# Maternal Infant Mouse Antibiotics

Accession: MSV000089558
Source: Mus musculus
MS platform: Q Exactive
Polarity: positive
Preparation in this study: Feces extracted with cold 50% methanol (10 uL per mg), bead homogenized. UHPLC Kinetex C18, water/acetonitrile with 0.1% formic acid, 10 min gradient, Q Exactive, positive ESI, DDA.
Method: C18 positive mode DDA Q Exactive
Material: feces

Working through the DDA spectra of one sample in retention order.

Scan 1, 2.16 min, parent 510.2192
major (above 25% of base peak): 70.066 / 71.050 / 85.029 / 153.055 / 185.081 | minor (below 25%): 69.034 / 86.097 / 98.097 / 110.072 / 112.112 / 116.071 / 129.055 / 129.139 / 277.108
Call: Ion formula C21H36NO13+; adduct and structure open. Confidence 1.00.
Fragment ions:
m/z 69.034 C4H5O+
m/z 71.050 C4H7O+
m/z 85.029 C4H5O2+
m/z 129.055 C6H9O3+
m/z 153.055 C8H9O3+
m/z 185.081 C9H13O4+
m/z 277.108 C15H17O5+

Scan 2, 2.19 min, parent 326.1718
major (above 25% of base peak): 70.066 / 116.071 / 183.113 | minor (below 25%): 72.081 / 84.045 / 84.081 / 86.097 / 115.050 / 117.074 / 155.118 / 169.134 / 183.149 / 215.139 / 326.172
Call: Ion formula C15H24N3O5+; adduct and structure open. Class: Carboxylic acids and derivatives. Confidence 0.97.
Chance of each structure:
Glu-Val-Pro, CC(C)C(NC(=O)C(N)CCC(=O)O)C(=O)N1CCCC1C(=O)O as [M+H-H2O]+: 10%
CC(C)C(NC(=O)C1CCC(=O)N1)C(=O)N1CCCC1C(=O)O as [M+H]+ (in silico): 7%
not listed: 83%
Fragment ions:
m/z 70.066 C4H8N+
m/z 72.081 C4H10N+
m/z 84.045 C4H6NO+
m/z 84.081 C5H10N+
m/z 86.097 C5H12N+
m/z 115.050 C4H7N2O2+
m/z 116.071 C5H10NO2+
m/z 155.118 C8H15N2O+
m/z 183.113 C9H15N2O2+
m/z 183.149 C10H19N2O+
m/z 215.139 C10H19N2O3+
m/z 326.172 C15H24N3O5+ precursor

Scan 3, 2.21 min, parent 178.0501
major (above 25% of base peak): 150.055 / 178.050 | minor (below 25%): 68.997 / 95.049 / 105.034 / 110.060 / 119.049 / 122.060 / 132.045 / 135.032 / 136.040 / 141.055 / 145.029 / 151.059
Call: C9H8NO3+; most likely C9H7NO3 as [M+H]+. No structure assigned. Confidence 0.81.
Chance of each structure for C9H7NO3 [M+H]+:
5-Methoxyisatin, COc1ccc2c(c1)C(=O)C(=O)N2: 18%
not listed: 82%
Fragment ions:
m/z 95.049 C6H7O+
m/z 122.060 C7H8NO+
m/z 150.055 C8H8NO2+
m/z 178.050 C9H8NO3+ precursor

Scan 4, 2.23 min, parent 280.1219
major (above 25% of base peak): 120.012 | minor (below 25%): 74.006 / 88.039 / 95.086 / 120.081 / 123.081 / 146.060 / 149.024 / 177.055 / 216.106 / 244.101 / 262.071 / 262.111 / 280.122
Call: C11H22NO5S+; most likely C11H21NO5S as [M+H]+. No structure assigned. Confidence 0.96.
Chance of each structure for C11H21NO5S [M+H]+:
CCCCCC(O)C(SCC(N)C(=O)O)C(=O)O (in silico): 15%
not listed: 85%
Fragment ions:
m/z 74.006 C2H4NS+
m/z 88.039 C3H6NO2+
m/z 95.086 C7H11+
m/z 120.012 C3H6NO2S+
m/z 120.081 C8H10N+
m/z 123.081 C8H11O+
m/z 146.060 C9H8NO+
m/z 149.024 C8H5O3+
m/z 216.106 C10H18NO2S+
m/z 244.101 C11H18NO3S+
m/z 262.111 C11H20NO4S+
m/z 280.122 C11H22NO5S+ precursor

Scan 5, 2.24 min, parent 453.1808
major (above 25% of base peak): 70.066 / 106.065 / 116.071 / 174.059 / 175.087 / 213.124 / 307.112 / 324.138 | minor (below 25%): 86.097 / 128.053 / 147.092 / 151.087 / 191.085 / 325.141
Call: C20H29N4O6S+; most likely C20H28N4O6S as [M+H]+. No structure assigned. Class: Carboxylic acids and derivatives. Confidence 0.94.
Chance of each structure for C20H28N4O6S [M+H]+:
CC1(C)SC(CNC(=O)C(NC(=O)CCC(N)C(=O)O)c2ccccc2)NC1C(=O)O (in silico): 17%
not listed: 83%
Fragment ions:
m/z 70.066 C4H8N+
m/z 86.097 C5H12N+
m/z 106.065 C7H8N+
m/z 116.071 C5H10NO2+
m/z 128.053 C6H10NS+
m/z 147.092 C9H11N2+
m/z 151.087 C8H11N2O+
m/z 174.059 C7H12NO2S+
m/z 175.087 C10H11N2O+
m/z 213.124 C10H17N2O3+
m/z 307.112 C15H19N2O3S+
m/z 324.138 C15H22N3O3S+

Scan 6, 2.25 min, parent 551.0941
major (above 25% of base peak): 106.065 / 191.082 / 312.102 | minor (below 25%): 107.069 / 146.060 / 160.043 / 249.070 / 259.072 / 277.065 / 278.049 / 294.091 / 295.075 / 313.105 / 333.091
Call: No annotation.

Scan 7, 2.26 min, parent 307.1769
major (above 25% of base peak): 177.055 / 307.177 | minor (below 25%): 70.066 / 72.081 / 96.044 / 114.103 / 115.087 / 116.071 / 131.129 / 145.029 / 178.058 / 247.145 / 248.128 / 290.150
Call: Ion formula C15H23N4O3+; adduct and structure open. Confidence 1.00.
Fragment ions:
m/z 70.066 C4H8N+
m/z 72.081 C4H10N+
m/z 114.103 C5H12N3+
m/z 115.087 C5H11N2O+
m/z 131.129 C5H15N4+
m/z 145.029 C9H5O2+
m/z 177.055 C10H9O3+
m/z 247.145 C14H19N2O2+
m/z 248.128 C14H18NO3+
m/z 290.150 C15H20N3O3+
m/z 307.177 C15H23N4O3+ precursor

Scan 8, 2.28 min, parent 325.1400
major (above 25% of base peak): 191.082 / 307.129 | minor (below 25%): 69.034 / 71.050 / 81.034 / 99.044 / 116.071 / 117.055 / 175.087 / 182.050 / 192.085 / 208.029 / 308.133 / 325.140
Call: Ion formula C15H21N2O6+; adduct and structure open. Class: Diazanaphthalenes. Confidence 1.00.
Fragment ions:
m/z 69.034 C4H5O+
m/z 71.050 C4H7O+
m/z 81.034 C5H5O+
m/z 99.044 C5H7O2+
m/z 116.071 C5H10NO2+
m/z 175.087 C10H11N2O+
m/z 191.082 C10H11N2O2+
m/z 307.129 C15H19N2O5+
m/z 325.140 C15H21N2O6+ precursor

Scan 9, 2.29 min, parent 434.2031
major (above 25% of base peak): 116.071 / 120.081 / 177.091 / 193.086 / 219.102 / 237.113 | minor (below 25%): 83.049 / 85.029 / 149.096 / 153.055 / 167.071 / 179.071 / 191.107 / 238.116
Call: Ion formula C19H32NO10+; adduct and structure open. Confidence 0.98.
Fragment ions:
m/z 83.049 C5H7O+
m/z 85.029 C4H5O2+
m/z 149.096 C10H13O+
m/z 153.055 C8H9O3+
m/z 167.071 C9H11O3+
m/z 177.091 C11H13O2+
m/z 179.071 C10H11O3+
m/z 191.107 C12H15O2+
m/z 193.086 C11H13O3+
m/z 219.102 C13H15O3+
m/z 237.113 C13H17O4+

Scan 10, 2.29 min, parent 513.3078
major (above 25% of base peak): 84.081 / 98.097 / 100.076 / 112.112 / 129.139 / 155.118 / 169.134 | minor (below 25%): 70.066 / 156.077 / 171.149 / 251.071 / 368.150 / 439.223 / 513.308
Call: Ion formula C28H41N4O5+; adduct and structure open. This ion alone may not settle the call. Confidence 0.96.
Fragment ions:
m/z 70.066 C4H8N+
m/z 84.081 C5H10N+
m/z 98.097 C6H12N+
m/z 100.076 C5H10NO+
m/z 112.112 C7H14N+
m/z 129.139 C7H17N2+
m/z 155.118 C8H15N2O+
m/z 156.077 C6H10N3O2+
m/z 169.134 C9H17N2O+
m/z 171.149 C9H19N2O+
m/z 251.071 C16H11O3+
m/z 368.150 C21H22NO5+
m/z 439.223 C25H31N2O5+
m/z 513.308 C28H41N4O5+ precursor

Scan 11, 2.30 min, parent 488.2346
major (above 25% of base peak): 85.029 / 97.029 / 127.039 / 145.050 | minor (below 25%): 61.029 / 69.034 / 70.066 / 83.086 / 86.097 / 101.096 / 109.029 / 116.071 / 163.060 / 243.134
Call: C19H38NO13+; most likely C19H34O13 as [M+NH4]+. No structure assigned. Confidence 0.99.
Fragment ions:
m/z 61.029 C2H5O2+
m/z 69.034 C4H5O+
m/z 83.086 C6H11+
m/z 85.029 C4H5O2+
m/z 97.029 C5H5O2+
m/z 101.096 C6H13O+
m/z 109.029 C6H5O2+
m/z 127.039 C6H7O3+
m/z 145.050 C6H9O4+
m/z 163.060 C6H11O5+

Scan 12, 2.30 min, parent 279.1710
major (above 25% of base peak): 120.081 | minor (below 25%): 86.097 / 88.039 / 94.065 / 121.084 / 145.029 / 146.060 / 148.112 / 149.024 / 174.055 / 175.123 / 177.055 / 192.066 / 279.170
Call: C15H23N2O3+; most likely C15H22N2O3 as [M+H]+. No structure assigned. Confidence 0.92.
Fragment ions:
m/z 86.097 C5H12N+
m/z 88.039 C3H6NO2+
m/z 94.065 C6H8N+
m/z 120.081 C8H10N+
m/z 145.029 C9H5O2+
m/z 146.060 C9H8NO+
m/z 148.112 C10H14N+
m/z 149.024 C8H5O3+
m/z 175.123 C11H15N2+
m/z 177.055 C10H9O3+
m/z 192.066 C10H10NO3+
m/z 279.170 C15H23N2O3+ precursor

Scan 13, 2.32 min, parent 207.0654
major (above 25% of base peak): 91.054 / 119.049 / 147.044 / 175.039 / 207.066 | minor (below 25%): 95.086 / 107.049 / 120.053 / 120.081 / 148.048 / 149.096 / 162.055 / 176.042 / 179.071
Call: Ion formula C11H11O4+; adduct and structure open. Class: Cinnamic acids and derivatives. Confidence 1.00.
Fragment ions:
m/z 91.054 C7H7+
m/z 107.049 C7H7O+
m/z 119.049 C8H7O+
m/z 147.044 C9H7O2+
m/z 175.039 C10H7O3+
m/z 179.071 C10H11O3+
m/z 207.066 C11H11O4+ precursor

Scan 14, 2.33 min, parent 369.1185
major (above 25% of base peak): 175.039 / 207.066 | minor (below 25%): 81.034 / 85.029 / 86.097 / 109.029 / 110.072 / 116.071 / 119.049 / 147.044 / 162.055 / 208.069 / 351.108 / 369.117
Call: Ion formula C17H21O9+; adduct and structure open. Class: Cinnamic acids and derivatives. Confidence 1.00.
Fragment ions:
m/z 81.034 C5H5O+
m/z 85.029 C4H5O2+
m/z 109.029 C6H5O2+
m/z 119.049 C8H7O+
m/z 147.044 C9H7O2+
m/z 175.039 C10H7O3+
m/z 207.066 C11H11O4+
m/z 351.108 C17H19O8+
m/z 369.117 C17H21O9+ precursor

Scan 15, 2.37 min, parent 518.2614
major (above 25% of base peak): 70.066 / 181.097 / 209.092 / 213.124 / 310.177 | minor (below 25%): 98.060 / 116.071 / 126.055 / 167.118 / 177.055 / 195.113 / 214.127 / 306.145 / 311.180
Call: C25H36N5O7+; most likely C25H35N5O7 as [M+H]+. No structure assigned. Confidence 0.99.
Fragment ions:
m/z 70.066 C4H8N+
m/z 98.060 C5H8NO+
m/z 116.071 C5H10NO2+
m/z 126.055 C6H8NO2+
m/z 167.118 C9H15N2O+
m/z 177.055 C10H9O3+
m/z 181.097 C9H13N2O2+
m/z 195.113 C10H15N2O2+
m/z 209.092 C10H13N2O3+
m/z 213.124 C10H17N2O3+
m/z 306.145 C15H20N3O4+
m/z 310.177 C15H24N3O4+

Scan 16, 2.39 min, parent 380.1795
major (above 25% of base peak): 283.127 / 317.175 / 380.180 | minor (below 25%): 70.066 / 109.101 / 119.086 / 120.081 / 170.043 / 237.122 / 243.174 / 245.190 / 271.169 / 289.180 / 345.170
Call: C16H27N3NaO6+; most likely C16H27N3O6 as [M+Na]+. No structure assigned. Confidence 0.96.
Fragment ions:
m/z 70.066 C4H8N+
m/z 109.101 C8H13+
m/z 119.086 C9H11+
m/z 120.081 C8H10N+
m/z 170.043 C5H9NNaO4+
m/z 237.122 C10H18N2NaO3+
m/z 243.174 C15H21N3+•
m/z 245.190 C15H23N3+•
m/z 283.127 C11H20N2NaO5+
m/z 289.180 C16H23N3O2+•
m/z 380.180 C16H27N3NaO6+ precursor

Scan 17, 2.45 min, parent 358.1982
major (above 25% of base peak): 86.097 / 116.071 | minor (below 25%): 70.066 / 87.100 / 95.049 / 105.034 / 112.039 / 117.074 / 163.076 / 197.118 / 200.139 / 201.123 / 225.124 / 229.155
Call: C16H28N3O6+; most likely C16H27N3O6 as [M+H]+. No structure assigned. Confidence 0.96.
Chance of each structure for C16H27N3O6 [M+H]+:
CCC(C)C(NC(=O)C(CO)NC(C)=O)C(=O)N1CCCC1C(=O)O (in silico): 12%
not listed: 88%
Fragment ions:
m/z 70.066 C4H8N+
m/z 86.097 C5H12N+
m/z 105.034 C7H5O+
m/z 116.071 C5H10NO2+
m/z 163.076 C10H11O2+
m/z 197.118 C11H17O3+
m/z 225.124 C11H17N2O3+
m/z 229.155 C11H21N2O3+

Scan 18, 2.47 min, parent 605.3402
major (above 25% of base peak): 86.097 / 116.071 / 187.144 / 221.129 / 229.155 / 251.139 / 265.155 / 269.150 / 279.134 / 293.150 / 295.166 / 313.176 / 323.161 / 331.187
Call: C27H49N4O11+; most likely C27H48N4O11 as [M+H]+. No structure assigned. Class: Carboxylic acids and derivatives. Confidence 0.91.
Fragment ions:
m/z 86.097 C5H12N+
m/z 116.071 C5H10NO2+
m/z 187.144 C9H19N2O2+
m/z 221.129 C12H17N2O2+
m/z 229.155 C11H21N2O3+
m/z 251.139 C13H19N2O3+
m/z 265.155 C14H21N2O3+
m/z 269.150 C13H21N2O4+
m/z 279.134 C14H19N2O4+
m/z 293.150 C15H21N2O4+
m/z 295.166 C15H23N2O4+
m/z 313.176 C15H25N2O5+
m/z 323.161 C16H23N2O5+
m/z 331.187 C15H27N2O6+

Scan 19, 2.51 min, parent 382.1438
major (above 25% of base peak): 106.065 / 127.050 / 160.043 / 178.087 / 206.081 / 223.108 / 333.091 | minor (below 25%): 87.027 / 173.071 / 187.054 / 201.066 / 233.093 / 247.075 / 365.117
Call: C17H24N3O5S+; most likely C17H23N3O5S as [M+H]+. No structure assigned. Confidence 0.80.
Chance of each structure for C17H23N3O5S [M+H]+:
COC(=O)C(NC(=O)C(N)c1ccccc1)C1NC(C(=O)O)C(C)(C)S1 (in silico): 14%
not listed: 86%
Fragment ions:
m/z 87.027 C4H7S+
m/z 106.065 C7H8N+
m/z 127.050 C5H7N2O2+
m/z 160.043 C6H10NO2S+
m/z 173.071 C10H9N2O+
m/z 178.087 C10H12NO2+
m/z 201.066 C11H9N2O2+
m/z 206.081 C11H12NO3+
m/z 223.108 C11H15N2O3+
m/z 233.093 C12H13N2O3+
m/z 247.075 C9H15N2O4S+
m/z 333.091 C16H17N2O4S+
m/z 365.117 C17H21N2O5S+

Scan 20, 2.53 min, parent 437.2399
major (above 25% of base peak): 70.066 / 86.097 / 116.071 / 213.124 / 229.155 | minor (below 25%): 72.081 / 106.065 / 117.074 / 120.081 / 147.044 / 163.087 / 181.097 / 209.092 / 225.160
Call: C21H33N4O6+; most likely C21H32N4O6 as [M+H]+. No structure assigned. Confidence 0.93.
Fragment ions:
m/z 70.066 C4H8N+
m/z 72.081 C4H10N+
m/z 86.097 C5H12N+
m/z 106.065 C7H8N+
m/z 116.071 C5H10NO2+
m/z 120.081 C8H10N+
m/z 147.044 C9H7O2+
m/z 163.087 C9H11N2O+
m/z 181.097 C9H13N2O2+
m/z 209.092 C10H13N2O3+
m/z 213.124 C10H17N2O3+
m/z 225.160 C12H21N2O2+
m/z 229.155 C11H21N2O3+

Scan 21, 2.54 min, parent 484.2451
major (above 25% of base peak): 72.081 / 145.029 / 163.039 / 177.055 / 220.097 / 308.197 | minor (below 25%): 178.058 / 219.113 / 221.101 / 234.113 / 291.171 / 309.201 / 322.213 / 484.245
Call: C26H33N3O6, [M+H]+: Caffeoyl,feruloyl-spermidine or an isomer (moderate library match). COc1cc(C=CC(=O)NCCCCNCCCNC(=O)C=Cc2ccc(O)c(O)c2)ccc1O.
Fragment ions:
m/z 163.039 C9H7O3+
m/z 177.055 C10H9O3+
m/z 220.097 C12H14NO3+
m/z 291.171 C16H23N2O3+
m/z 308.197 C16H26N3O3+
m/z 322.213 C17H28N3O3+
m/z 484.245 C26H34N3O6+ precursor

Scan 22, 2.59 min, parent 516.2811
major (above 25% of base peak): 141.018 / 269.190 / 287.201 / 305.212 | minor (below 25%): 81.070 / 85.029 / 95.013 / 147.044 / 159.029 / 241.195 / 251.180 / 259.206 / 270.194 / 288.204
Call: C25H42NO10+; most likely C25H38O10 as [M+NH4]+. No structure assigned. Confidence 0.93.
Fragment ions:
m/z 81.070 C6H9+
m/z 85.029 C4H5O2+
m/z 95.013 C5H3O2+
m/z 141.018 C6H5O4+
m/z 147.044 C9H7O2+
m/z 159.029 C6H7O5+
m/z 241.195 C18H25+
m/z 251.180 C19H23+
m/z 259.206 C18H27O+
m/z 269.190 C19H25O+
m/z 287.201 C19H27O2+
m/z 305.212 C19H29O3+

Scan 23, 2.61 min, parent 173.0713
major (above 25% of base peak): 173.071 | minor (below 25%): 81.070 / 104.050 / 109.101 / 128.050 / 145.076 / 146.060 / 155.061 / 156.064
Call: C10H9N2O+; most likely C10H8N2O as [M+H]+. No structure assigned. Confidence 0.99.
Fragment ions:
m/z 155.061 C10H7N2+
m/z 173.071 C10H9N2O+ precursor

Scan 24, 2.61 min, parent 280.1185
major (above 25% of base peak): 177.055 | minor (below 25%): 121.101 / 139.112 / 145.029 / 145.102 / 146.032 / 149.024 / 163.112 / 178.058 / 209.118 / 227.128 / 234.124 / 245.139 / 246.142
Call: Ion formula C14H18NO5+; adduct and structure open. Confidence 0.96.
Fragment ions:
m/z 121.101 C9H13+
m/z 145.029 C9H5O2+
m/z 177.055 C10H9O3+

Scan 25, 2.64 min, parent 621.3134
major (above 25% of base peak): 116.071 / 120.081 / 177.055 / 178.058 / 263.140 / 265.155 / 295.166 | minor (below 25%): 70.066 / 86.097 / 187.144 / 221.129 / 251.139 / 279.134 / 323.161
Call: C30H45N4O10+; most likely C30H44N4O10 as [M+H]+. No structure assigned. Confidence 0.90.
Chance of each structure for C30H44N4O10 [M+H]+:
CC=C(NCC(=O)C(O)C(O)C(O)CO)C(=O)NC(CC(C)C)C(=O)NC(Cc1ccccc1)C(=O)N1CCCC1C(=O)O (in silico): 8%
CC=C(NCC(=O)C(O)C(O)C(O)CO)C(=O)NC(C(=O)NC(Cc1ccccc1)C(=O)N1CCCC1C(=O)O)C(C)CC (in silico): 6%
not listed: 86%
Fragment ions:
m/z 70.066 C4H8N+
m/z 86.097 C5H12N+
m/z 116.071 C5H10NO2+
m/z 120.081 C8H10N+
m/z 177.055 C10H9O3+
m/z 187.144 C9H19N2O2+
m/z 221.129 C12H17N2O2+
m/z 251.139 C13H19N2O3+
m/z 263.140 C14H19N2O3+
m/z 265.155 C14H21N2O3+
m/z 279.134 C14H19N2O4+
m/z 295.166 C15H23N2O4+
m/z 323.161 C16H23N2O5+

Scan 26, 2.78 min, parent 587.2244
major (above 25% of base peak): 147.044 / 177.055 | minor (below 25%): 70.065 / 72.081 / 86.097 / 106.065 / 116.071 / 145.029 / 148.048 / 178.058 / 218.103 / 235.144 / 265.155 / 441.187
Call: C29H35N2O11+; most likely C29H34N2O11 as [M+H]+. No structure assigned. Confidence 0.93.
Fragment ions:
m/z 145.029 C9H5O2+
m/z 147.044 C9H7O2+
m/z 177.055 C10H9O3+
m/z 235.144 C13H19N2O2+
m/z 265.155 C14H21N2O3+

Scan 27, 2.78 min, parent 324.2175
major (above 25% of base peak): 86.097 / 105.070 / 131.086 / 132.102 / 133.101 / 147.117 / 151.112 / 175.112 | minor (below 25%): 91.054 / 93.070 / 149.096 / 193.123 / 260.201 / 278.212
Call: Ion formula C18H30NO4+; adduct and structure open. Confidence 1.00.
Fragment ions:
m/z 86.097 C5H12N+
m/z 91.054 C7H7+
m/z 93.070 C7H9+
m/z 105.070 C8H9+
m/z 131.086 C10H11+
m/z 132.102 C6H14NO2+
m/z 133.101 C10H13+
m/z 147.117 C11H15+
m/z 149.096 C10H13O+
m/z 151.112 C10H15O+
m/z 175.112 C12H15O+
m/z 193.123 C12H17O2+
m/z 260.201 C17H26NO+
m/z 278.212 C17H28NO2+

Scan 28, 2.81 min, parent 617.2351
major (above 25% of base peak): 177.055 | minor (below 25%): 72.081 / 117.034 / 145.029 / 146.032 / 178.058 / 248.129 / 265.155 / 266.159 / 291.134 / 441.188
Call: Ion formula C30H37N2O12+; adduct and structure open. Confidence 0.99.
Fragment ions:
m/z 145.029 C9H5O2+
m/z 177.055 C10H9O3+
m/z 265.155 C14H21N2O3+

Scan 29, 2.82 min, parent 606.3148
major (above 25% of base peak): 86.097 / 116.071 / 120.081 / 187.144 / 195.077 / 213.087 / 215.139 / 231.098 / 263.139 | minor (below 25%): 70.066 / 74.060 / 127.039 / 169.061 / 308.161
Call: C29H44N5O9+; most likely C29H43N5O9 as [M+H]+. No structure assigned. Confidence 0.98.
Chance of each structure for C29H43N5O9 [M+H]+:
CC(C)CC(NC(=O)C(NC(=O)CCC(N)C(=O)O)C(C)O)C(=O)NC(Cc1ccccc1)C(=O)N1CCCC1C(=O)O (in silico): 11%
CC(C)CC(NC(=O)C(NC(=O)C(N)CCC(=O)O)C(C)O)C(=O)NC(Cc1ccccc1)C(=O)N1CCCC1C(=O)O (in silico): 6%
not listed: 83%
Fragment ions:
m/z 70.066 C4H8N+
m/z 74.060 C3H8NO+
m/z 86.097 C5H12N+
m/z 116.071 C5H10NO2+
m/z 120.081 C8H10N+
m/z 127.039 C6H7O3+
m/z 169.061 C7H9N2O3+
m/z 187.144 C9H19N2O2+
m/z 195.077 C9H11N2O3+
m/z 213.087 C9H13N2O4+
m/z 215.139 C10H19N2O3+
m/z 231.098 C9H15N2O5+
m/z 263.139 C14H19N2O3+
m/z 308.161 C15H22N3O4+

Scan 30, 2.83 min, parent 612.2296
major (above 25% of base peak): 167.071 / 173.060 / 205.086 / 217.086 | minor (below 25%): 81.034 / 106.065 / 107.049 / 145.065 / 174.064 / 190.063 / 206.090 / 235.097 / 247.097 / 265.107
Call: C28H38NO14+; most likely C28H34O14 as [M+NH4]+. No structure assigned. Class: Lignan glycosides. Confidence 0.99.
Chance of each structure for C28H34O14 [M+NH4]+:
COc1cc(C2OCC3C(c4cc(OC)c(OC5OC(C(=O)O)C(O)C(O)C5O)c(OC)c4)OCC23)cc(OC)c1O (in silico): 10%
not listed: 90%
Fragment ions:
m/z 81.034 C5H5O+
m/z 107.049 C7H7O+
m/z 145.065 C10H9O+
m/z 167.071 C9H11O3+
m/z 173.060 C11H9O2+
m/z 190.063 C11H10O3+•
m/z 205.086 C12H13O3+
m/z 217.086 C13H13O3+
m/z 235.097 C13H15O4+
m/z 247.097 C14H15O4+
m/z 265.107 C14H17O5+

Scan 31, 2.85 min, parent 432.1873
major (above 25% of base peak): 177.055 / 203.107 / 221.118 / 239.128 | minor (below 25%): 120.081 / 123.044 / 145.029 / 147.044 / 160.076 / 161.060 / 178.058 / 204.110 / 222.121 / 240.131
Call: C19H30NO10+; most likely C19H26O10 as [M+NH4]+. No structure assigned. Confidence 0.97.
Fragment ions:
m/z 123.044 C7H7O2+
m/z 145.029 C9H5O2+
m/z 147.044 C9H7O2+
m/z 161.060 C10H9O2+
m/z 177.055 C10H9O3+
m/z 203.107 C13H15O2+
m/z 221.118 C13H17O3+
m/z 239.128 C13H19O4+

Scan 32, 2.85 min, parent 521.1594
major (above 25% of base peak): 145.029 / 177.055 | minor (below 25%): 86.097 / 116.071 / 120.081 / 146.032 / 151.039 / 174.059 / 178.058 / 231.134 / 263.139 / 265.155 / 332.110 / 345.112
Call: C24H29N2O9S+; most likely C24H28N2O9S as [M+H]+. No structure assigned. Confidence 0.95.
Chance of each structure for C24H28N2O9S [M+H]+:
COc1cc(C=CC(=O)NCCCCNC(=O)C=Cc2ccc(OS(=O)(=O)O)c(OC)c2)ccc1O (in silico): 14%
not listed: 86%
Fragment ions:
m/z 116.071 C5H10NO2+
m/z 120.081 C8H10N+
m/z 145.029 C9H5O2+
m/z 174.059 C7H12NO2S+
m/z 177.055 C10H9O3+
m/z 265.155 C14H21N2O3+
m/z 332.110 C21H18NOS+

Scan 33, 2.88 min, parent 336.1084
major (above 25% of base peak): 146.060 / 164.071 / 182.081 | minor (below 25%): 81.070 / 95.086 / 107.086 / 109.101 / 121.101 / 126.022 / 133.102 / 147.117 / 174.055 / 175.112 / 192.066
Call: Best ion formula, uncertain: C16H18NO7+. Confidence 0.89.
Fragment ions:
m/z 81.070 C6H9+
m/z 95.086 C7H11+
m/z 107.086 C8H11+
m/z 109.101 C8H13+
m/z 121.101 C9H13+
m/z 133.102 C10H13+
m/z 146.060 C9H8NO+
m/z 147.117 C11H15+
m/z 164.071 C9H10NO2+
m/z 174.055 C10H8NO2+
m/z 175.112 C12H15O+
m/z 182.081 C9H12NO3+
m/z 192.066 C10H10NO3+
